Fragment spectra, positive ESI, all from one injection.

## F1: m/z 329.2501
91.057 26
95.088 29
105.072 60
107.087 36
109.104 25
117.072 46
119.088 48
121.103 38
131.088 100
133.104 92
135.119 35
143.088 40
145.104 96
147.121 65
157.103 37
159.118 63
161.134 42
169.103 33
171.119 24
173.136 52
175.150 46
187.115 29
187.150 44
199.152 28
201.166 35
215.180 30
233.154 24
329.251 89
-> Ion formula C22H33O2+; adduct and structure open. Estimated probability 1.00. tR 511 s.
Peaks: 95.088 C7H11+ | 105.072 C8H9+ | 107.087 C8H11+ | 117.072 C9H9+ | 121.103 C9H13+ | 131.088 C10H11+ loss of C12H22O2 | 135.119 C10H15+ loss of C12H18O2 | 157.103 C12H13+ loss of C10H20O2 | 159.118 C12H15+ loss of C10H18O2 | 161.134 C12H17+ loss of C10H16O2 | 169.103 C13H13+ loss of C9H20O2 | 171.119 C13H15+ loss of C9H18O2 | 175.150 C13H19+ loss of C9H14O2 | 187.115 C13H15O+ loss of C9H18O | 187.150 C14H19+ loss of C8H14O2 | 201.166 C15H21+ loss of C7H12O2 | 215.180 C16H23+ loss of C6H10O2 | 233.154 C15H21O2+ loss of C7H12 | 329.251 precursor

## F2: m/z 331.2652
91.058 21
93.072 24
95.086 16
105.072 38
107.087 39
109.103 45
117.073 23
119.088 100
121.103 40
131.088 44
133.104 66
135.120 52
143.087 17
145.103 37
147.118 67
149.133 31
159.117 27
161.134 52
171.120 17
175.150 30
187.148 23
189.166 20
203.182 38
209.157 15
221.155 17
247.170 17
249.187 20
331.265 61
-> Ion formula C22H35O2+; adduct and structure open. Estimated probability 1.00. tR 532 s.
Peaks: 93.072 C7H9+ | 95.086 C7H11+ | 105.072 C8H9+ | 107.087 C8H11+ | 109.103 C8H13+ | 119.088 C9H11+ | 121.103 C9H13+ | 131.088 C10H11+ | 133.104 C10H13+ loss of C12H22O2 | 143.087 C11H11+ loss of C11H24O2 | 145.103 C11H13+ loss of C11H22O2 | 147.118 C11H15+ loss of C11H20O2 | 149.133 C11H17+ loss of C11H18O2 | 159.117 C12H15+ loss of C10H20O2 | 161.134 C12H17+ loss of C10H18O2 | 171.120 C13H15+ loss of C9H20O2 | 175.150 C13H19+ loss of C9H16O2 | 187.148 C14H19+ loss of C8H16O2 | 189.166 C14H21+ loss of C8H14O2 | 203.182 C15H23+ loss of C7H12O2 | 209.157 C13H21O2+ loss of C9H14 | 221.155 C14H21O2+ loss of C8H14 | 247.170 C16H23O2+ loss of C6H12 | 249.187 C16H25O2+ loss of C6H10 | 331.265 precursor

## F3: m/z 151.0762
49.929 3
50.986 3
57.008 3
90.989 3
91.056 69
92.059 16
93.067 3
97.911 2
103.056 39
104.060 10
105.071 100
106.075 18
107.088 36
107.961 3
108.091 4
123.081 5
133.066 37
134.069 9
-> Ion C9H11O2+, likely [M+H]+ of C9H10O2; structure open. Estimated probability 0.99. tR 206 s.
Peaks: 91.056 C7H7+ loss of C2H4O2 | 103.056 C8H7+ loss of CH4O2 | 105.071 C8H9+ loss of CH2O2 | 123.081 C8H11O+ loss of CO | 133.066 C9H9O+ loss of H2O
Chance of each structure for C9H10O2 [M+H]+: 0.12 3,5-dimethylbenzoic acid, Cc1cc(C)cc(C(=O)O)c1 | 0.05 3,4-Dimethylbenzoic acid, Cc1ccc(C(=O)O)cc1C | 0.04 2,4-dimethylbenzoic acid, Cc1ccc(C(=O)O)c(C)c1 | 0.79 none of these

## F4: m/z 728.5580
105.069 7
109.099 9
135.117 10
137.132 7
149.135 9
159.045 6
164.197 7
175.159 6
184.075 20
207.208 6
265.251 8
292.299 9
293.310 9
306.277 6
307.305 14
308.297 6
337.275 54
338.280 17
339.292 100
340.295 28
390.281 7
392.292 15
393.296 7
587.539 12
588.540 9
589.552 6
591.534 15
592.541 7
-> Ion formula C41H79NO7P+; adduct and structure open. Class: Glycerophospholipids. Estimated probability 0.98. tR 634 s.
Peaks: 105.069 C8H9+ | 135.117 C10H15+ | 137.132 C10H17+ | 149.135 C11H17+ | 159.045 C10H7O2+ | 265.251 C18H33O+ | 292.299 C20H38N+ | 306.277 C20H36NO+ | 307.305 C21H39O+ | 308.297 C20H38NO+ | 337.275 C21H37O3+ | 339.292 C21H39O3+ | 392.292 C20H43NO4P+ | 587.539 C39H71O3+ loss of C2H8NO4P | 588.540 C38H70NO3+ loss of C3H9O4P | 592.541 C34H75NO4P+ loss of C7H4O3

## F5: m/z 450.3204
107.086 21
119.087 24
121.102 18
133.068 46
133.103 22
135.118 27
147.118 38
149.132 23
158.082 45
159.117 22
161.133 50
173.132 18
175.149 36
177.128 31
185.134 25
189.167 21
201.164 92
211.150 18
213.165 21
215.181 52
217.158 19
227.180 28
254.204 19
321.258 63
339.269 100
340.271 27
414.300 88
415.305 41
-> Formula C26H43NO5, ion [M+H]+. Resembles Glycoursodeoxycholic acid (CC(CCC(=O)NCC(=O)O)C1CCC2C3C(O)CC4CC(O)CCC4(C)C3CCC12C) but not peak for peak; possibly an isomer. Ambiguous: glycodeoxycholic acid (CC(CCC(=O)NCC(=O)O)C1CCC2C3CCC4CC(O)CCC4(C)C3CC(O)C12C) fits too. tR 248 s.
Peaks: 107.086 C8H11+ | 119.087 C9H11+ | 121.102 C9H13+ | 133.103 C10H13+ | 135.118 C10H15+ | 147.118 C11H15+ | 149.132 C11H17+ | 158.082 C7H12NO3+ | 159.117 C12H15+ | 161.133 C12H17+ | 173.132 C13H17+ | 175.149 C13H19+ | 177.128 C12H17O+ | 185.134 C14H17+ | 189.167 C14H21+ | 201.164 C15H21+ | 211.150 C16H19+ | 213.165 C16H21+ | 215.181 C16H23+ | 227.180 C17H23+ | 321.258 C24H33+ loss of C2H11NO5 | 339.269 C24H35O+ loss of C2H9NO4 | 414.300 C26H40NO3+ loss of 2 H2O

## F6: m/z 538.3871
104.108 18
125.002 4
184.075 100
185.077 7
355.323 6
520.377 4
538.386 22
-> Level 3: LPC 19:0 | C27H56NO7P | [M+H]+. tR 436 s.
Peaks: 104.108 C5H14NO+ | 355.323 C22H43O3+ loss of C5H14NO4P | 520.377 C27H55NO6P+ loss of H2O | 538.386 precursor

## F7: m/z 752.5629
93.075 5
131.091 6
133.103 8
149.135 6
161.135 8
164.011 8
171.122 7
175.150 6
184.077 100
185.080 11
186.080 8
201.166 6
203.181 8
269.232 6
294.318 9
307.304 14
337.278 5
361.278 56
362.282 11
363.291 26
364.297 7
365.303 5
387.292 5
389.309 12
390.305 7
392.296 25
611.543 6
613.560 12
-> Ion formula C43H79NO7P+; adduct and structure open. Estimated probability 0.99. tR 718 s.
Peaks: 133.103 C10H13+ | 149.135 C11H17+ | 164.011 C4H7NO4P+ | 175.150 C13H19+ | 184.077 C12H10NO+ | 201.166 C15H21+ | 203.181 C15H23+ | 294.318 C20H40N+ | 307.304 C21H39O+ | 361.278 C23H37O3+ | 363.291 C23H39O3+ | 387.292 C25H39O3+ | 389.309 C25H41O3+ | 390.305 C24H40NO3+ | 611.543 C41H71O3+ loss of C2H8NO4P | 613.560 C41H73O3+ loss of C2H6NO4P

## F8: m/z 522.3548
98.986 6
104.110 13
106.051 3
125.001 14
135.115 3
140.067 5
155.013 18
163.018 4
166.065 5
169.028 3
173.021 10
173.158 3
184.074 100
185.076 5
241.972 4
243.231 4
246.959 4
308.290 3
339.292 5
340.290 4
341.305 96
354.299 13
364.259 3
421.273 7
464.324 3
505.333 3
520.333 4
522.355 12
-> Ion formula C26H53NO7P+; adduct and structure open. Estimated probability 0.99. tR 391 s.
Peaks: 98.986 H4O4P+ | 125.001 C2H6O4P+ | 173.021 C3H10O6P+ | 339.292 C21H39O3+ loss of C5H14NO4P | 340.290 C20H38NO3+ loss of C6H15O4P | 341.305 C21H41O3+ loss of C5H12NO4P | 354.299 C21H40NO3+ loss of C5H13O4P | 421.273 C21H42O6P+ loss of C5H11NO | 522.355 precursor

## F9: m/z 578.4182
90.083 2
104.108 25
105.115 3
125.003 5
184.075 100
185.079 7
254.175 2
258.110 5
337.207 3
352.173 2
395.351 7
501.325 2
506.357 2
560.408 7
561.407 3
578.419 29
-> Level 3: LPC 22:1 | C30H60NO7P | [M+H]+. tR 476 s.
Peaks: 104.108 C5H14NO+ | 258.110 C8H21NO6P+ | 395.351 C25H47O3+ loss of C5H14NO4P | 560.408 C30H59NO6P+ loss of H2O | 578.419 precursor

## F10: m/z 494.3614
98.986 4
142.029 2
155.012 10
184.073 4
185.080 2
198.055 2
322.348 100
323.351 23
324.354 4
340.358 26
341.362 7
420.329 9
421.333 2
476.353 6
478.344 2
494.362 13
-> Tentative: LPE O-20:1 (C25H52NO6P, [M+H]+). Double-bond position and branching are not determined. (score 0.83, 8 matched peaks). tR 476 s.
Peaks: 322.348 C22H44N+ loss of C3H9O6P | 340.358 C22H46NO+ loss of C3H7O5P | 420.329 C22H47NO4P+ loss of C3H6O2 | 476.353 C25H51NO5P+ loss of H2O | 494.362 precursor

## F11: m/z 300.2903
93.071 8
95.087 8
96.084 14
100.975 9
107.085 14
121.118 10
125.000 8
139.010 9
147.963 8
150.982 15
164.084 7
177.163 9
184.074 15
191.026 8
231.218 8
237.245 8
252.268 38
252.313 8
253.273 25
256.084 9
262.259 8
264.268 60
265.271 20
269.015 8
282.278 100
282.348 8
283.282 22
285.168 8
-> Ion formula C18H38NO2+; adduct and structure open. Estimated probability 1.00. tR 335 s.
Peaks: 93.071 C7H9+ | 95.087 C7H11+ | 107.085 C8H11+ loss of C10H27NO2 | 252.268 C17H34N+ loss of CH4O2 | 264.268 C18H34N+ loss of 2 H2O | 282.278 C18H36NO+ loss of H2O

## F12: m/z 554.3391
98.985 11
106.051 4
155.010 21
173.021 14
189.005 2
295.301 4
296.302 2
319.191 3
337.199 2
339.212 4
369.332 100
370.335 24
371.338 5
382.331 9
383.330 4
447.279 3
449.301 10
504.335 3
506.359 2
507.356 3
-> Ion formula C26H53NO9P+; adduct and structure open. Class: Glycerophospholipids. Estimated probability 1.00. tR 449 s.
Peaks: 98.985 H4O4P+ | 106.051 C3H8NO3+ | 155.010 C3H8O5P+ | 173.021 C3H10O6P+ | 295.301 C20H39O+ | 382.331 C23H44NO3+ loss of C3H9O6P

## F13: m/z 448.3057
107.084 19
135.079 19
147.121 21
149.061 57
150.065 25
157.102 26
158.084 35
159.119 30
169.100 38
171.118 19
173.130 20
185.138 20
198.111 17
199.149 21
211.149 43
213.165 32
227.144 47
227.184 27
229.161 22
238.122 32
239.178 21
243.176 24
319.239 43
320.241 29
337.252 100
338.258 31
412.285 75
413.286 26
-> Ion formula C26H42NO5+; adduct and structure open. Estimated probability 1.00. tR 209 s.
Peaks: 149.061 C9H9O2+ | 157.102 C12H13+ | 158.084 C7H12NO3+ | 159.119 C12H15+ | 171.118 C13H15+ | 199.149 C15H19+ | 211.149 C16H19+ | 213.165 C16H21+ | 227.144 C16H19O+ | 229.161 C16H21O+ | 238.122 C16H16NO+ | 239.178 C18H23+ | 243.176 C17H23O+ | 320.241 C23H30N+ loss of C3H12O5 | 337.252 C24H33O+ loss of C2H9NO4 | 412.285 C26H38NO3+ loss of 2 H2O

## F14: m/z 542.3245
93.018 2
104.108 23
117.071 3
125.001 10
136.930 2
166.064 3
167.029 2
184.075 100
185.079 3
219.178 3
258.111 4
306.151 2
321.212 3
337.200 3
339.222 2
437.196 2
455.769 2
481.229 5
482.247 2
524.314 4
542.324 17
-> Lipid: LPC 20:5 (C28H48NO7P, [M+H]+). tR 317 s.
Peaks: 104.108 C5H14NO+ | 125.001 C2H6O4P+ | 542.324 precursor

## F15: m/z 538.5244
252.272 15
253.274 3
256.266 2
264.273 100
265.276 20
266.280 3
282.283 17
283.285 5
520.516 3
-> Ion C34H68NO3+, likely [M+H]+ of C34H67NO3; structure open. Class: Sphingolipids. Estimated probability 1.00. tR 766 s.
Peaks: 252.272 C17H34N+ | 264.273 C18H34N+ | 282.283 C18H36NO+

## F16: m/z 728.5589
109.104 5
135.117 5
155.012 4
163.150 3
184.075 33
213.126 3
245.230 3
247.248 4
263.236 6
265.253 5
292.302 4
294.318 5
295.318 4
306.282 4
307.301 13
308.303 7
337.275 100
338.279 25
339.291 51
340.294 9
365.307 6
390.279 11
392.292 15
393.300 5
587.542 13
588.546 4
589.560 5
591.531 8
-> Ion formula C41H79NO7P+; adduct and structure open. Estimated probability 1.00. tR 661 s.
Peaks: 109.104 C8H13+ | 135.117 C10H15+ | 263.236 C18H31O+ | 265.253 C18H33O+ | 294.318 C20H40N+ | 306.282 C20H36NO+ | 307.301 C21H39O+ | 337.275 C21H37O3+ | 339.291 C21H39O3+ | 365.307 C23H41O3+ | 392.292 C20H43NO4P+ | 393.300 C24H41O4+ | 587.542 C39H71O3+ loss of C2H8NO4P | 589.560 C39H73O3+ loss of C2H6NO4P

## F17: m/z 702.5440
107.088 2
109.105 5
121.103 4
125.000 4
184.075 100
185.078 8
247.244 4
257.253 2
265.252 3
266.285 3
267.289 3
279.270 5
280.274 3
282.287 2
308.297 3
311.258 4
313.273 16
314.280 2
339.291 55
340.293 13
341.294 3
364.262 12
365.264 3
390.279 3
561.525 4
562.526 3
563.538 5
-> Ion formula C39H77NO7P+; adduct and structure open. Estimated probability 1.00. tR 661 s.
Peaks: 279.270 C19H35O+ | 313.273 C19H37O3+ | 339.291 C21H39O3+

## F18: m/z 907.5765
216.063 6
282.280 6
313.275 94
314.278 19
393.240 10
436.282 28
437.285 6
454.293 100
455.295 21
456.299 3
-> Ion formula C42H89N2O14P2+; adduct and structure open. Estimated probability 1.00. tR 351 s.
Peaks: 216.063 C5H15NO6P+ | 282.280 C18H36NO+

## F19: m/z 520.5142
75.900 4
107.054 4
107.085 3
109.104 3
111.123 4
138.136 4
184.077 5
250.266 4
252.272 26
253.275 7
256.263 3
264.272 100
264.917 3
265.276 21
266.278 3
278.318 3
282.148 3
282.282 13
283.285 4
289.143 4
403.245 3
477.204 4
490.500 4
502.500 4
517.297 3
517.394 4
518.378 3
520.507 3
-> Ion C34H66NO2+, likely [M+H-H2O]+ of C34H67NO3; structure open. Estimated probability 0.95. tR 766 s.
Peaks: 252.272 C17H34N+ | 264.272 C18H34N+ | 282.282 C18H36NO+ | 520.507 precursor

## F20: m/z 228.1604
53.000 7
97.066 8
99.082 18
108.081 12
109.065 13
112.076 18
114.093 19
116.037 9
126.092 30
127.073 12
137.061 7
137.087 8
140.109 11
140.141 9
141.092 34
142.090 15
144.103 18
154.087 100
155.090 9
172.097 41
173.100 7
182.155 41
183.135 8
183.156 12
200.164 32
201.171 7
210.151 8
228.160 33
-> Ion C12H22NO3+, likely [M+H]+ of C12H21NO3; structure open. Estimated probability 0.85. tR 210 s.
Peaks: 97.066 C6H9O+ loss of C6H13NO2 | 99.082 C6H11O+ loss of C6H11NO2 | 108.081 C7H10N+ loss of C5H12O3 | 109.065 C7H9O+ loss of C5H13NO2 | 112.076 C6H10NO+ loss of C6H12O2 | 114.093 C6H12NO+ loss of C6H10O2 | 116.037 C4H6NO3+ loss of C8H16 | 126.092 C7H12NO+ loss of C5H10O2 | 140.109 C8H14NO+ loss of C4H8O2 | 141.092 C8H13O2+ loss of C4H9NO | 144.103 C7H14NO2+ loss of C5H8O | 154.087 C8H12NO2+ loss of C4H10O | 172.097 C8H14NO3+ loss of C4H8 | 182.155 C11H20NO+ loss of CH2O2 | 200.164 C11H22NO2+ loss of CO | 210.151 C12H20NO2+ loss of H2O | 228.160 precursor

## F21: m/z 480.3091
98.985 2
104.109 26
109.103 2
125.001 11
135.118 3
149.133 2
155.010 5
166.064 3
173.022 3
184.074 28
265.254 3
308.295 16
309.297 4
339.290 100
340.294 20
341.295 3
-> Ion formula C23H47NO7P+; adduct and structure open. Estimated probability 1.00. tR 366 s.
Peaks: 104.109 C5H14NO+ | 125.001 C2H6O4P+ | 155.010 C3H8O5P+ | 308.295 C20H38NO+ loss of C3H9O6P | 339.290 C21H39O3+ loss of C2H8NO4P

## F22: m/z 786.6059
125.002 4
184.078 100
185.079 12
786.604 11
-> Ion formula C44H85NO8P+; adduct and structure open. Class: Glycerophospholipids. Estimated probability 1.00. tR 634 s.
Peaks: 125.002 C2H6O4P+ | 184.078 C12H10NO+ | 786.604 precursor

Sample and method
Species: Homo sapiens
Instrument: maXis
Preparation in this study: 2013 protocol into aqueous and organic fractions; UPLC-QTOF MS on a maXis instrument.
Method: organic extract, maXis
Material: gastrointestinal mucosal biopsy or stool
Data set: Human dataset
